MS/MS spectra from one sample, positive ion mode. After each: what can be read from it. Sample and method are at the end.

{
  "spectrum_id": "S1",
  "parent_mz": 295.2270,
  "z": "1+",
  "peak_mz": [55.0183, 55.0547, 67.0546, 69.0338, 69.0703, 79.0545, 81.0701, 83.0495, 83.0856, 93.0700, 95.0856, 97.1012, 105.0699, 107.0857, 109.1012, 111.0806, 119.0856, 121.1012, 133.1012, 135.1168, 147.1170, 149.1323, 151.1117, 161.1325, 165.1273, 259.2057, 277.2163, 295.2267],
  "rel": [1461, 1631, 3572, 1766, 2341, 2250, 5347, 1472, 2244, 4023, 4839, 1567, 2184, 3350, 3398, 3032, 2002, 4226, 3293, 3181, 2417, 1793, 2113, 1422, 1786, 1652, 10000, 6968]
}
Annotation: Ion formula C18H31O3+; adduct and structure open. Retention 6.5 min.
Assigned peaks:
- 55.0183 = C3H3O+
- 55.0547 = C4H7+
- 67.0546 = C5H7+
- 69.0338 = C4H5O+
- 69.0703 = C5H9+
- 79.0545 = C6H7+
- 81.0701 = C6H9+
- 83.0495 = C5H7O+
- 83.0856 = C6H11+
- 93.0700 = C7H9+
- 95.0856 = C7H11+
- 97.1012 = C7H13+
- 105.0699 = C8H9+
- 107.0857 = C8H11+
- 109.1012 = C8H13+
- 111.0806 = C7H11O+
- 119.0856 = C9H11+
- 149.1323 = C11H17+
- 151.1117 = C10H15O+
- 161.1325 = C12H17+
- 165.1273 = C11H17O+
- 259.2057 = C18H27O+
- 277.2163 = C18H29O2+
- 295.2267 = C18H31O3+ (precursor)

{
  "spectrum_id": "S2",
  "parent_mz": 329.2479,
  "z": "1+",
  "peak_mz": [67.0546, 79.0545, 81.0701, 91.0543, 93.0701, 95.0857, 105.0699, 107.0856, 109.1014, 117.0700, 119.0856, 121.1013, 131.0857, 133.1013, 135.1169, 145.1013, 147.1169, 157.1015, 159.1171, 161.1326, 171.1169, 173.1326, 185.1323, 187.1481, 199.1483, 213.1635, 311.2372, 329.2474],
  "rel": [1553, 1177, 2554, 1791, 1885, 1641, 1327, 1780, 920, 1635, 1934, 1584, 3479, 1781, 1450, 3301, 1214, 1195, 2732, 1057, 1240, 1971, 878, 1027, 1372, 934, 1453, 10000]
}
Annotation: Ion formula C22H33O2+; adduct and structure open. Retention 7.1 min.
Assigned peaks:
- 67.0546 = C5H7+
- 79.0545 = C6H7+
- 81.0701 = C6H9+
- 91.0543 = C7H7+
- 93.0701 = C7H9+
- 95.0857 = C7H11+
- 105.0699 = C8H9+
- 107.0856 = C8H11+
- 109.1014 = C8H13+
- 117.0700 = C9H9+
- 119.0856 = C9H11+
- 157.1015 = C12H13+
- 161.1326 = C12H17+
- 171.1169 = C13H15+
- 173.1326 = C13H17+
- 185.1323 = C14H17+
- 187.1481 = C14H19+
- 199.1483 = C15H19+
- 213.1635 = C16H21+
- 311.2372 = C22H31O+
- 329.2474 = C22H33O2+ (precursor)

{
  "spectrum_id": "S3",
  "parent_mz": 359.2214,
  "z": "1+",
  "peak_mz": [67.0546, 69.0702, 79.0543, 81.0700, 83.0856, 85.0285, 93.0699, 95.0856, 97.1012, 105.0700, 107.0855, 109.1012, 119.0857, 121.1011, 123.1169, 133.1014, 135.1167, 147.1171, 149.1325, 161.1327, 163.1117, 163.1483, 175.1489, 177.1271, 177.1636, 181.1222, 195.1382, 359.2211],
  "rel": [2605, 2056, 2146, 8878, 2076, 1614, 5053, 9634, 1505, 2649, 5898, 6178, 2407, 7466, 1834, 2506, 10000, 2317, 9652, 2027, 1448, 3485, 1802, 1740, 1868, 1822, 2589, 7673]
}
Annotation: Ion formula probably C22H31O4+. Retention 6.6 min.
Assigned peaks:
- 67.0546 = C5H7+
- 69.0702 = C5H9+
- 79.0543 = C6H7+
- 81.0700 = C6H9+
- 83.0856 = C6H11+
- 85.0285 = C4H5O2+
- 93.0699 = C7H9+
- 95.0856 = C7H11+
- 97.1012 = C7H13+
- 105.0700 = C8H9+
- 107.0855 = C8H11+
- 109.1012 = C8H13+
- 119.0857 = C9H11+
- 123.1169 = C9H15+
- 149.1325 = C11H17+
- 161.1327 = C12H17+
- 163.1117 = C11H15O+
- 163.1483 = C12H19+
- 175.1489 = C13H19+
- 177.1271 = C12H17O+
- 177.1636 = C13H21+
- 181.1222 = C11H17O2+
- 195.1382 = C12H19O2+
- 359.2211 = C22H31O4+ (precursor)

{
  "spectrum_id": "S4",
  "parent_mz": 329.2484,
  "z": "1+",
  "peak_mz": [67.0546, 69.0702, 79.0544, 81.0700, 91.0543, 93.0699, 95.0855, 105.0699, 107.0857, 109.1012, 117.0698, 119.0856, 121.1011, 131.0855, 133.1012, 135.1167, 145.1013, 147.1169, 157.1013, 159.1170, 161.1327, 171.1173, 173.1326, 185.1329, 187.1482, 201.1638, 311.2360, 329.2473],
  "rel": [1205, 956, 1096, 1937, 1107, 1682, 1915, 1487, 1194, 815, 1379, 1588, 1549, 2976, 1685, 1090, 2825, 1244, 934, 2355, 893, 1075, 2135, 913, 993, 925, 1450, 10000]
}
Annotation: Ion formula C22H33O2+; adduct and structure open. Retention 6.1 min.
Assigned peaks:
- 67.0546 = C5H7+
- 69.0702 = C5H9+
- 79.0544 = C6H7+
- 81.0700 = C6H9+
- 91.0543 = C7H7+
- 93.0699 = C7H9+
- 95.0855 = C7H11+
- 105.0699 = C8H9+
- 107.0857 = C8H11+
- 109.1012 = C8H13+
- 117.0698 = C9H9+
- 119.0856 = C9H11+
- 157.1013 = C12H13+
- 161.1327 = C12H17+
- 171.1173 = C13H15+
- 173.1326 = C13H17+
- 185.1329 = C14H17+
- 187.1482 = C14H19+
- 201.1638 = C15H21+
- 311.2360 = C22H31O+
- 329.2473 = C22H33O2+ (precursor)

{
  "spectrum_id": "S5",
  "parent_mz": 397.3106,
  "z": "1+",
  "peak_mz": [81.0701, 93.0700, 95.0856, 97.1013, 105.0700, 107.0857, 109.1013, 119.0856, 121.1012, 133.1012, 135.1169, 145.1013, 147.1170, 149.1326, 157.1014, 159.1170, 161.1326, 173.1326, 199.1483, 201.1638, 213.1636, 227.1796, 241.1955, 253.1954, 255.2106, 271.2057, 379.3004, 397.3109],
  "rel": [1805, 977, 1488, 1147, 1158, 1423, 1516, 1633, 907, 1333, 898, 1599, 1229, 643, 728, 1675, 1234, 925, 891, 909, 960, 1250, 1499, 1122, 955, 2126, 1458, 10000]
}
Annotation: Ion formula C27H41O2+; adduct and structure open. Class: Steroids and steroid derivatives. Retention 6.9 min.
Assigned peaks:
- 81.0701 = C6H9+
- 93.0700 = C7H9+
- 95.0856 = C7H11+
- 97.1013 = C7H13+
- 105.0700 = C8H9+
- 107.0857 = C8H11+
- 109.1013 = C8H13+
- 119.0856 = C9H11+
- 149.1326 = C11H17+
- 157.1014 = C12H13+
- 161.1326 = C12H17+
- 173.1326 = C13H17+
- 199.1483 = C15H19+
- 201.1638 = C15H21+
- 213.1636 = C16H21+
- 227.1796 = C17H23+
- 241.1955 = C18H25+
- 253.1954 = C19H25+
- 255.2106 = C19H27+
- 271.2057 = C19H27O+
- 379.3004 = C27H39O+
- 397.3109 = C27H41O2+ (precursor)

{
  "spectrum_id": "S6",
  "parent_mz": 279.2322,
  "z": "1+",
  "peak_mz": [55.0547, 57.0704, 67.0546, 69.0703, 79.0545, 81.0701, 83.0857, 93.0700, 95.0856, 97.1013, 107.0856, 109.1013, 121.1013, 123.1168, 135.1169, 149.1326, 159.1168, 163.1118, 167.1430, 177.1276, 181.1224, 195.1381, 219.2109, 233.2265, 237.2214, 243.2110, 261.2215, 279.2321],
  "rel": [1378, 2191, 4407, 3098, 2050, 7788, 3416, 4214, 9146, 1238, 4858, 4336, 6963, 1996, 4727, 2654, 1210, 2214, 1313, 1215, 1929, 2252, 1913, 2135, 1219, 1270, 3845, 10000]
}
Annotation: Ion formula C18H31O2+; adduct and structure open. Class: Fatty Acyls. Retention 7.1 min.
Assigned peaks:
- 55.0547 = C4H7+
- 57.0704 = C4H9+
- 67.0546 = C5H7+
- 69.0703 = C5H9+
- 79.0545 = C6H7+
- 81.0701 = C6H9+
- 83.0857 = C6H11+
- 93.0700 = C7H9+
- 95.0856 = C7H11+
- 97.1013 = C7H13+
- 107.0856 = C8H11+
- 109.1013 = C8H13+
- 123.1168 = C9H15+
- 149.1326 = C11H17+
- 163.1118 = C11H15O+
- 167.1430 = C11H19O+
- 177.1276 = C12H17O+
- 181.1224 = C11H17O2+
- 195.1381 = C12H19O2+
- 219.2109 = C16H27+
- 233.2265 = C17H29+
- 237.2214 = C16H29O+
- 243.2110 = C18H27+
- 261.2215 = C18H29O+
- 279.2321 = C18H31O2+ (precursor)

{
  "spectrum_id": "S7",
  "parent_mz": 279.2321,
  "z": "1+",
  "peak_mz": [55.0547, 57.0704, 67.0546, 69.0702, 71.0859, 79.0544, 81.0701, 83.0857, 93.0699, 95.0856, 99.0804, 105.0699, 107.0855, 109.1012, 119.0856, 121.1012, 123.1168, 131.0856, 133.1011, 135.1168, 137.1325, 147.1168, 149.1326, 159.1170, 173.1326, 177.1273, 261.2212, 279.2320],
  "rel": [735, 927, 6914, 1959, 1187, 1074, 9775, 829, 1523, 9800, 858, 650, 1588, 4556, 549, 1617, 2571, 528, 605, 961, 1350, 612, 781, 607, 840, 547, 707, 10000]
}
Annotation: Ion formula C18H31O2+; adduct and structure open. Class: Fatty Acyls. Retention 6.1 min.
Assigned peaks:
- 55.0547 = C4H7+
- 57.0704 = C4H9+
- 67.0546 = C5H7+
- 69.0702 = C5H9+
- 71.0859 = C5H11+
- 79.0544 = C6H7+
- 81.0701 = C6H9+
- 83.0857 = C6H11+
- 93.0699 = C7H9+
- 95.0856 = C7H11+
- 99.0804 = C6H11O+
- 105.0699 = C8H9+
- 107.0855 = C8H11+
- 109.1012 = C8H13+
- 119.0856 = C9H11+
- 123.1168 = C9H15+
- 137.1325 = C10H17+
- 149.1326 = C11H17+
- 177.1273 = C12H17O+
- 261.2212 = C18H29O+
- 279.2320 = C18H31O2+ (precursor)

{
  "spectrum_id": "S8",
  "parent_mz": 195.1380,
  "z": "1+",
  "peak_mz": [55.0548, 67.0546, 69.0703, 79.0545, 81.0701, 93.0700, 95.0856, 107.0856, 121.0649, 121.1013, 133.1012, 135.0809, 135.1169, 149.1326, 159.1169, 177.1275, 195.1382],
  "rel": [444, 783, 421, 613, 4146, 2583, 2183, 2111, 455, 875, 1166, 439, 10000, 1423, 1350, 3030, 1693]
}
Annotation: Ion formula C12H19O2+; adduct and structure open. Retention 6.8 min.
Assigned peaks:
- 55.0548 = C4H7+
- 67.0546 = C5H7+
- 69.0703 = C5H9+
- 79.0545 = C6H7+
- 81.0701 = C6H9+
- 93.0700 = C7H9+
- 95.0856 = C7H11+
- 107.0856 = C8H11+
- 121.0649 = C8H9O+
- 135.0809 = C9H11O+
- 149.1326 = C11H17+
- 177.1275 = C12H17O+
- 195.1382 = C12H19O2+ (precursor)

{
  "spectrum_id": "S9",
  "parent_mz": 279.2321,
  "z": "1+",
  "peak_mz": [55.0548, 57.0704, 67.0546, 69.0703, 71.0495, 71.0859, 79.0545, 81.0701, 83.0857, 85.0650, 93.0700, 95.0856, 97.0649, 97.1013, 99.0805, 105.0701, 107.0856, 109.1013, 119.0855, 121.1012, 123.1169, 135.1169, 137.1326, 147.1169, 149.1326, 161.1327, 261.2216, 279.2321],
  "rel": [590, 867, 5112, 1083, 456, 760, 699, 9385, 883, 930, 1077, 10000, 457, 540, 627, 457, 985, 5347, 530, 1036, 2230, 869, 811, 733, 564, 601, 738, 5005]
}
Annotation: Ion formula C18H31O2+; adduct and structure open. Class: Fatty Acyls. May be an in-source fragment. Retention 6.8 min.
Assigned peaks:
- 55.0548 = C4H7+
- 57.0704 = C4H9+
- 67.0546 = C5H7+
- 69.0703 = C5H9+
- 71.0495 = C4H7O+
- 71.0859 = C5H11+
- 79.0545 = C6H7+
- 81.0701 = C6H9+
- 83.0857 = C6H11+
- 85.0650 = C5H9O+
- 93.0700 = C7H9+
- 95.0856 = C7H11+
- 97.0649 = C6H9O+
- 97.1013 = C7H13+
- 99.0805 = C6H11O+
- 105.0701 = C8H9+
- 107.0856 = C8H11+
- 109.1013 = C8H13+
- 119.0855 = C9H11+
- 123.1169 = C9H15+
- 137.1326 = C10H17+
- 149.1326 = C11H17+
- 161.1327 = C12H17+
- 261.2216 = C18H29O+
- 279.2321 = C18H31O2+ (precursor)

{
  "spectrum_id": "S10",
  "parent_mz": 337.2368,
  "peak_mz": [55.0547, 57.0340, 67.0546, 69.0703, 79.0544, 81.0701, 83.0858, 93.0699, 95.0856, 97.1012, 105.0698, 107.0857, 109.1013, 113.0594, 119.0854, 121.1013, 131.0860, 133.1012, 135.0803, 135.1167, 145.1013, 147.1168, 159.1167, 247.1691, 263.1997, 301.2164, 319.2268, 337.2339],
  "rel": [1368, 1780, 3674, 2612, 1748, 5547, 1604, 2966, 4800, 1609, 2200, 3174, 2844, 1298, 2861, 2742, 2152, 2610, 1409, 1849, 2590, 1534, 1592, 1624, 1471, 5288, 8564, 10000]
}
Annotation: Not annotated. Retention 6.3 min.

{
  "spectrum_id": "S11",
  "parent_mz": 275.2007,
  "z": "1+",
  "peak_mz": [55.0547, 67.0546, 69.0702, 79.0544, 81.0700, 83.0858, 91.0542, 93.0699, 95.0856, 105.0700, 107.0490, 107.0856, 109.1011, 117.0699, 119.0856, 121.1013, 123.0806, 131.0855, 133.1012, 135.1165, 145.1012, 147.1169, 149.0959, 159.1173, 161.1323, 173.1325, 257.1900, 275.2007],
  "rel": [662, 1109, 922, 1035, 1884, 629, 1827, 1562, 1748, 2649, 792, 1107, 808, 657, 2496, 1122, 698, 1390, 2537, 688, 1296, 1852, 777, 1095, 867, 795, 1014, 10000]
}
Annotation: Ion formula C18H27O2+; adduct and structure open. Class: Fatty Acyls. Retention 6.4 min.
Assigned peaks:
- 55.0547 = C4H7+
- 67.0546 = C5H7+
- 69.0702 = C5H9+
- 79.0544 = C6H7+
- 81.0700 = C6H9+
- 83.0858 = C6H11+
- 91.0542 = C7H7+
- 93.0699 = C7H9+
- 95.0856 = C7H11+
- 105.0700 = C8H9+
- 107.0490 = C7H7O+
- 107.0856 = C8H11+
- 109.1011 = C8H13+
- 117.0699 = C9H9+
- 119.0856 = C9H11+
- 123.0806 = C8H11O+
- 149.0959 = C10H13O+
- 161.1323 = C12H17+
- 173.1325 = C13H17+
- 257.1900 = C18H25O+
- 275.2007 = C18H27O2+ (precursor)

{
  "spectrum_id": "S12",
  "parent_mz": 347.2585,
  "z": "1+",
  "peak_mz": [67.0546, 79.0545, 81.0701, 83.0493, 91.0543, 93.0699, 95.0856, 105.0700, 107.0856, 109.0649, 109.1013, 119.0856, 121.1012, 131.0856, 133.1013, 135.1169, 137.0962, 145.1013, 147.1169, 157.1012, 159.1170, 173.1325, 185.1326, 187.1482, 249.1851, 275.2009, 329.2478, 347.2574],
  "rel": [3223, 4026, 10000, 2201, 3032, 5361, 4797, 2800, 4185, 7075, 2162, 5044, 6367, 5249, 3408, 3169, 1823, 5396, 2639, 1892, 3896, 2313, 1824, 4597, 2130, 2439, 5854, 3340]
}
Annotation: Ion formula C22H35O3+; adduct and structure open. Retention 7.1 min.
Assigned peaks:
- 67.0546 = C5H7+
- 79.0545 = C6H7+
- 81.0701 = C6H9+
- 83.0493 = C5H7O+
- 91.0543 = C7H7+
- 93.0699 = C7H9+
- 95.0856 = C7H11+
- 105.0700 = C8H9+
- 107.0856 = C8H11+
- 109.0649 = C7H9O+
- 109.1013 = C8H13+
- 119.0856 = C9H11+
- 137.0962 = C9H13O+
- 157.1012 = C12H13+
- 173.1325 = C13H17+
- 185.1326 = C14H17+
- 187.1482 = C14H19+
- 249.1851 = C16H25O2+
- 275.2009 = C18H27O2+
- 329.2478 = C22H33O2+
- 347.2574 = C22H35O3+ (precursor)

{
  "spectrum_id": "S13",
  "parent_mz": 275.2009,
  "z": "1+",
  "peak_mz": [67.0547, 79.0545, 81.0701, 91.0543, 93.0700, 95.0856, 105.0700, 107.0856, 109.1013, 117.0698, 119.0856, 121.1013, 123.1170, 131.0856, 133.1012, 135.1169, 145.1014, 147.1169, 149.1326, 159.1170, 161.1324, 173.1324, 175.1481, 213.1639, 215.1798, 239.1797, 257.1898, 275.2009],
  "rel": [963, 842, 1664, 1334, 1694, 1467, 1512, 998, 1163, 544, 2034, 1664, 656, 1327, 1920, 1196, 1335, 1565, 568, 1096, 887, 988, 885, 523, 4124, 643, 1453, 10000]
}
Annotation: Ion formula C18H27O2+; adduct and structure open. Retention 7.0 min.
Assigned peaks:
- 67.0547 = C5H7+
- 79.0545 = C6H7+
- 81.0701 = C6H9+
- 91.0543 = C7H7+
- 93.0700 = C7H9+
- 95.0856 = C7H11+
- 105.0700 = C8H9+
- 107.0856 = C8H11+
- 109.1013 = C8H13+
- 117.0698 = C9H9+
- 119.0856 = C9H11+
- 123.1170 = C9H15+
- 149.1326 = C11H17+
- 161.1324 = C12H17+
- 173.1324 = C13H17+
- 175.1481 = C13H19+
- 213.1639 = C16H21+
- 215.1798 = C16H23+
- 239.1797 = C18H23+
- 257.1898 = C18H25O+
- 275.2009 = C18H27O2+ (precursor)

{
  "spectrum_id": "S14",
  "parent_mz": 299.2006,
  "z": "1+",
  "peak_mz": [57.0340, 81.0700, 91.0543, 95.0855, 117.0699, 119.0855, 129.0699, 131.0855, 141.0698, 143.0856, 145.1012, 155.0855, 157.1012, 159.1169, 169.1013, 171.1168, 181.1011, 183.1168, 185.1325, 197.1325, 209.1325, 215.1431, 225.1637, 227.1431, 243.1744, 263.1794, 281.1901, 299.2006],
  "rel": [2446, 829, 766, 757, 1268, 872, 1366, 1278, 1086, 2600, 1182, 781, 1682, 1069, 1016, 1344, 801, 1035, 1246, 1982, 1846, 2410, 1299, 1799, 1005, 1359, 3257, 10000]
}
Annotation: Ion formula C20H27O2+; adduct and structure open. Retention 6.2 min.
Assigned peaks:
- 57.0340 = C3H5O+
- 81.0700 = C6H9+
- 91.0543 = C7H7+
- 95.0855 = C7H11+
- 117.0699 = C9H9+
- 119.0855 = C9H11+
- 129.0699 = C10H9+
- 141.0698 = C11H9+
- 143.0856 = C11H11+
- 155.0855 = C12H11+
- 157.1012 = C12H13+
- 169.1013 = C13H13+
- 171.1168 = C13H15+
- 181.1011 = C14H13+
- 183.1168 = C14H15+
- 185.1325 = C14H17+
- 197.1325 = C15H17+
- 209.1325 = C16H17+
- 215.1431 = C15H19O+
- 225.1637 = C17H21+
- 227.1431 = C16H19O+
- 243.1744 = C17H23O+
- 263.1794 = C20H23+
- 281.1901 = C20H25O+
- 299.2006 = C20H27O2+ (precursor)

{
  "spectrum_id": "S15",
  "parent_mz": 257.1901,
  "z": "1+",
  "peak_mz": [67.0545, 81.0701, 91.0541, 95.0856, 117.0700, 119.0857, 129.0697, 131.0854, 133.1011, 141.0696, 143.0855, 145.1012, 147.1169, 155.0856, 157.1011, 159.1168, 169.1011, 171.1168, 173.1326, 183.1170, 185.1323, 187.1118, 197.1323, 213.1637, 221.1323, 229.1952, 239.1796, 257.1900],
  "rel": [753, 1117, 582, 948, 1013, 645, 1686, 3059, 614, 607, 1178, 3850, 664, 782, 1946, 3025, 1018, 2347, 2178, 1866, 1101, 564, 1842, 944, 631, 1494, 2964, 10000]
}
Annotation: Ion formula C18H25O+; adduct and structure open. Retention 6.3 min.
Assigned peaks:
- 67.0545 = C5H7+
- 81.0701 = C6H9+
- 91.0541 = C7H7+
- 95.0856 = C7H11+
- 117.0700 = C9H9+
- 119.0857 = C9H11+
- 129.0697 = C10H9+
- 141.0696 = C11H9+
- 143.0855 = C11H11+
- 155.0856 = C12H11+
- 157.1011 = C12H13+
- 169.1011 = C13H13+
- 171.1168 = C13H15+
- 173.1326 = C13H17+
- 183.1170 = C14H15+
- 185.1323 = C14H17+
- 187.1118 = C13H15O+
- 197.1323 = C15H17+
- 213.1637 = C16H21+
- 229.1952 = C17H25+
- 239.1796 = C18H23+
- 257.1900 = C18H25O+ (precursor)

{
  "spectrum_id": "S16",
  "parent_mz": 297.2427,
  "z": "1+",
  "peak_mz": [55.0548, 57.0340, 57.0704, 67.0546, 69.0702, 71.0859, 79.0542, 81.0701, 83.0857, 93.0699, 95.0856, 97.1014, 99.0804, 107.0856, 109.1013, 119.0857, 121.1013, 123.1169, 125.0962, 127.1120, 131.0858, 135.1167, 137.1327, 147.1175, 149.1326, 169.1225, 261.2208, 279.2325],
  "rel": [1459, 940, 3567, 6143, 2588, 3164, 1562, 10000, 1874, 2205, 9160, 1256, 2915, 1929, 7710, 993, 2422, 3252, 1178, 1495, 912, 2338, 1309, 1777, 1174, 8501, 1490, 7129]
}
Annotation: Ion formula C18H33O3+; adduct and structure open. Retention 6.8 min.
Assigned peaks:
- 55.0548 = C4H7+
- 57.0340 = C3H5O+
- 57.0704 = C4H9+
- 67.0546 = C5H7+
- 69.0702 = C5H9+
- 71.0859 = C5H11+
- 79.0542 = C6H7+
- 81.0701 = C6H9+
- 83.0857 = C6H11+
- 93.0699 = C7H9+
- 95.0856 = C7H11+
- 97.1014 = C7H13+
- 99.0804 = C6H11O+
- 107.0856 = C8H11+
- 109.1013 = C8H13+
- 119.0857 = C9H11+
- 123.1169 = C9H15+
- 125.0962 = C8H13O+
- 127.1120 = C8H15O+
- 137.1327 = C10H17+
- 149.1326 = C11H17+
- 169.1225 = C10H17O2+
- 261.2208 = C18H29O+
- 279.2325 = C18H31O2+

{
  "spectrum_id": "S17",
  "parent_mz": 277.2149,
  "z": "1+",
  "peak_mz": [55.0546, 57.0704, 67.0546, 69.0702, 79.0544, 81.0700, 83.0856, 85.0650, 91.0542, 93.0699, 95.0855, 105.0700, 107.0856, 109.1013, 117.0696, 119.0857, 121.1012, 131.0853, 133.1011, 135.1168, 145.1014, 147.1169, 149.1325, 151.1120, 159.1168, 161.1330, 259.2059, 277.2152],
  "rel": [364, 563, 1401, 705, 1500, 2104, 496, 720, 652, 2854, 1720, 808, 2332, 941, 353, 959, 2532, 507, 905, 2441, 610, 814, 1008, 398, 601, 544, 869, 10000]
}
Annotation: Ion formula C18H29O2+; adduct and structure open. Class: Fatty Acyls. Retention 6.4 min.
Assigned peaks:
- 55.0546 = C4H7+
- 57.0704 = C4H9+
- 67.0546 = C5H7+
- 69.0702 = C5H9+
- 79.0544 = C6H7+
- 81.0700 = C6H9+
- 83.0856 = C6H11+
- 85.0650 = C5H9O+
- 91.0542 = C7H7+
- 93.0699 = C7H9+
- 95.0855 = C7H11+
- 105.0700 = C8H9+
- 107.0856 = C8H11+
- 109.1013 = C8H13+
- 117.0696 = C9H9+
- 119.0857 = C9H11+
- 149.1325 = C11H17+
- 151.1120 = C10H15O+
- 161.1330 = C12H17+
- 259.2059 = C18H27O+
- 277.2152 = C18H29O2+ (precursor)

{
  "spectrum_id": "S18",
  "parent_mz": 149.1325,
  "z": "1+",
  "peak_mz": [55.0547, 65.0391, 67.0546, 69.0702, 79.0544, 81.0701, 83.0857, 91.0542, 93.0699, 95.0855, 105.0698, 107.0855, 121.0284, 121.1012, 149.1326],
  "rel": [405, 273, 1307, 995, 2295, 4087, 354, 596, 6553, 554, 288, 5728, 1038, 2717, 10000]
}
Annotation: Ion formula C11H17+; adduct and structure open. Retention 6.7 min.
Assigned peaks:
- 55.0547 = C4H7+
- 65.0391 = C5H5+
- 67.0546 = C5H7+
- 69.0702 = C5H9+
- 79.0544 = C6H7+
- 81.0701 = C6H9+
- 83.0857 = C6H11+
- 91.0542 = C7H7+
- 93.0699 = C7H9+
- 95.0855 = C7H11+
- 105.0698 = C8H9+
- 107.0855 = C8H11+
- 149.1326 = C11H17+ (precursor)

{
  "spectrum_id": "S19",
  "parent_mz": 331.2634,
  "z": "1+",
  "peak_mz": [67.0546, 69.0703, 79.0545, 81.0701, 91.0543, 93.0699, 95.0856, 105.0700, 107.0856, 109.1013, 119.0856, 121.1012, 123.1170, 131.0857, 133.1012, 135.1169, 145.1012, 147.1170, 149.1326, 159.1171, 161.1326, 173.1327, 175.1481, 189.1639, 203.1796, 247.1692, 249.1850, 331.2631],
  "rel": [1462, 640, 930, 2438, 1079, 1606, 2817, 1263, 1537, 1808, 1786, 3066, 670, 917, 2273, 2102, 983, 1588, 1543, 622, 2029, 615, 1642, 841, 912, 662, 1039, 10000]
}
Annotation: Ion formula C22H35O2+; adduct and structure open. Class: Fatty Acyls. Retention 6.9 min.
Assigned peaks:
- 67.0546 = C5H7+
- 69.0703 = C5H9+
- 79.0545 = C6H7+
- 81.0701 = C6H9+
- 91.0543 = C7H7+
- 93.0699 = C7H9+
- 95.0856 = C7H11+
- 105.0700 = C8H9+
- 107.0856 = C8H11+
- 109.1013 = C8H13+
- 119.0856 = C9H11+
- 123.1170 = C9H15+
- 149.1326 = C11H17+
- 161.1326 = C12H17+
- 173.1327 = C13H17+
- 175.1481 = C13H19+
- 189.1639 = C14H21+
- 203.1796 = C15H23+
- 247.1692 = C16H23O2+
- 249.1850 = C16H25O2+
- 331.2631 = C22H35O2+ (precursor)

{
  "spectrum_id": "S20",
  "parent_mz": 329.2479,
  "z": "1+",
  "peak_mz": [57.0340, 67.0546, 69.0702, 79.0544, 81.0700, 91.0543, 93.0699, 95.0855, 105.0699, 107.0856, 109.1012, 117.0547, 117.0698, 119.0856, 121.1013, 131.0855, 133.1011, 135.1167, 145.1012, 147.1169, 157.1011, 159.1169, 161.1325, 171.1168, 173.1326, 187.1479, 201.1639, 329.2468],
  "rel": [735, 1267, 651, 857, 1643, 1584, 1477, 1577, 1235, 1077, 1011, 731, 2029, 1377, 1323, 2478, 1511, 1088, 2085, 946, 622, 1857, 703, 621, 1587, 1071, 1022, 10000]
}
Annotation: Ion formula C22H33O2+; adduct and structure open. Retention 6.7 min.
Assigned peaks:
- 57.0340 = C3H5O+
- 67.0546 = C5H7+
- 69.0702 = C5H9+
- 79.0544 = C6H7+
- 81.0700 = C6H9+
- 91.0543 = C7H7+
- 93.0699 = C7H9+
- 95.0855 = C7H11+
- 105.0699 = C8H9+
- 107.0856 = C8H11+
- 109.1012 = C8H13+
- 117.0698 = C9H9+
- 119.0856 = C9H11+
- 157.1011 = C12H13+
- 161.1325 = C12H17+
- 171.1168 = C13H15+
- 173.1326 = C13H17+
- 187.1479 = C14H19+
- 201.1639 = C15H21+
- 329.2468 = C22H33O2+ (precursor)

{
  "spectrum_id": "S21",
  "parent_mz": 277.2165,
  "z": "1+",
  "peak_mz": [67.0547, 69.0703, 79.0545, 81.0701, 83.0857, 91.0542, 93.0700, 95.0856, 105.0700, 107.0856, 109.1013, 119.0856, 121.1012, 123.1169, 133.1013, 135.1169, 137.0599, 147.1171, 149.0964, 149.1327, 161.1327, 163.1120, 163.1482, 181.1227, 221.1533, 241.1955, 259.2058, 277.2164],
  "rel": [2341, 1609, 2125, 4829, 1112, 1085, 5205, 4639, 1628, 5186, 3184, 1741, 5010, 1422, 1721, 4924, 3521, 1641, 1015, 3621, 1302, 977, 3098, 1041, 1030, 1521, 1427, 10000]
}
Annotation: Ion formula C18H29O2+; adduct and structure open. Retention 6.8 min.
Assigned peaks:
- 67.0547 = C5H7+
- 69.0703 = C5H9+
- 79.0545 = C6H7+
- 81.0701 = C6H9+
- 83.0857 = C6H11+
- 91.0542 = C7H7+
- 93.0700 = C7H9+
- 95.0856 = C7H11+
- 105.0700 = C8H9+
- 107.0856 = C8H11+
- 109.1013 = C8H13+
- 119.0856 = C9H11+
- 123.1169 = C9H15+
- 137.0599 = C8H9O2+
- 149.0964 = C10H13O+
- 149.1327 = C11H17+
- 161.1327 = C12H17+
- 163.1120 = C11H15O+
- 163.1482 = C12H19+
- 181.1227 = C11H17O2+
- 221.1533 = C14H21O2+
- 241.1955 = C18H25+
- 259.2058 = C18H27O+
- 277.2164 = C18H29O2+ (precursor)

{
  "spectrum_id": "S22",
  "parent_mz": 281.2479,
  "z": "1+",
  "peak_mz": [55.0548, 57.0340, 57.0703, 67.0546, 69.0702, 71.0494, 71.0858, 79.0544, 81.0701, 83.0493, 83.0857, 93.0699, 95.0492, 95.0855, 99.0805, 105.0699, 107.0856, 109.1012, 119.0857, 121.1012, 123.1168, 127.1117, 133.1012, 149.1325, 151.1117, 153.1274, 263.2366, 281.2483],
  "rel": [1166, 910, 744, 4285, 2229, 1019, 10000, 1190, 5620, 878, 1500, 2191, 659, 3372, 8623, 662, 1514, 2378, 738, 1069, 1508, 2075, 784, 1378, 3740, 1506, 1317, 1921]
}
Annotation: Level 3: C18H32O2 | [M+H]+ | FA 18:2 or isomer. Alternative with the same formula: Chaulmoogric Acid. (fatty acid). Retention 6.7 min.
Assigned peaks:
- 55.0548 = C4H7+
- 57.0703 = C4H9+
- 67.0546 = C5H7+
- 69.0702 = C5H9+
- 71.0494 = C4H7O+
- 71.0858 = C5H11+
- 79.0544 = C6H7+
- 81.0701 = C6H9+
- 83.0493 = C5H7O+
- 83.0857 = C6H11+
- 93.0699 = C7H9+
- 95.0492 = C6H7O+
- 95.0855 = C7H11+
- 99.0805 = C6H11O+
- 105.0699 = C8H9+
- 107.0856 = C8H11+
- 109.1012 = C8H13+
- 119.0857 = C9H11+
- 123.1168 = C9H15+
- 149.1325 = C11H17+
- 281.2483 = C18H33O2+ (precursor)

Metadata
Source given for the study: environmental samples
Acquired on: Q Exactive
Study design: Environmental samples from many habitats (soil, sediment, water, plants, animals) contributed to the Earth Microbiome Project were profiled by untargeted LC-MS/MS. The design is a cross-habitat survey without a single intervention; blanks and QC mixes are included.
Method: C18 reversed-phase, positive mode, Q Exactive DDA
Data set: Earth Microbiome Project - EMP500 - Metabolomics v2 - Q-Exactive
